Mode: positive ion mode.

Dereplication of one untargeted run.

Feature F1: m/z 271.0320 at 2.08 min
92.050 60 C6H6N+
108.045 195 C6H6NO+
116.027 43 C3H6N3S+
156.011 999 C6H6NO2S+
157.016 84
271.032 492 precursor
Assignment: Putatively sulfamethizole (C9H10N4O2S2, [M+H]+): Cc1nnc(NS(=O)(=O)c2ccc(N)cc2)s1. Belongs to Benzenoids > Benzene and substituted derivatives.

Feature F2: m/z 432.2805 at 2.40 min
89.059 386 C4H9O2+
133.086 777 C6H13O3+
134.091 112
177.114 520 C11H15NO+•
178.109 71
215.062 78
221.136 239
231.053 88
235.042 66
309.007 90
319.699 83
327.210 100
371.233 176
415.251 999 C18H39O10+ loss of NH3
415.325 78
416.258 337
417.274 122
432.284 423 precursor
Assignment: Composition C18H42NO10+; not identified further. This ion alone may not settle the call. Estimated probability 0.91.

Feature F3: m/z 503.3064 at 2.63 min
87.041 95
89.059 999 C4H9O2+
133.085 832 C6H13O3+
134.090 90
175.100 69
177.111 457 C8H17O4+
178.116 72
221.122 80
221.139 87 C10H21O5+
241.066 54
265.162 120
311.206 58
349.188 47
371.226 78
386.112 61
415.250 124
459.278 150
503.308 756 precursor
Assignment: Level 3: C22H46O12 | [M+H]+ | undecaethylene glycol or isomer | OCCOCCOCCOCCOCCOCCOCCOCCOCCOCCOCCO

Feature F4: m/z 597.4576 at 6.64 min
89.059 399 C4H9O2+
117.090 110
128.068 76
133.086 999 C6H13O3+
177.113 378
183.212 146
221.140 205
271.267 76
279.178 88
315.286 175
326.946 96
327.201 98 C14H31O8+
371.223 79
415.251 476 C18H39O10+
515.386 76
594.381 76
595.433 76
597.458 796 precursor
Assignment: Composition C31H65O10+; not identified further. Estimated probability 0.91.
Chance of each structure for C31H64O10 [M+H]+: CCCCCCCCCCCCCOCCOCCOCCOCCOCCOCCOCCOCCOCCO (0.15) | CC(C)CCCCCCCCCCOCCOCCOCCOCCOCCOCCOCCOCCOCCO (0.05) | CCCCCCCC(CCCCC)OCCOCCOCCOCCOCCOCCOCCOCCOCCO (0.03) | other (0.77)
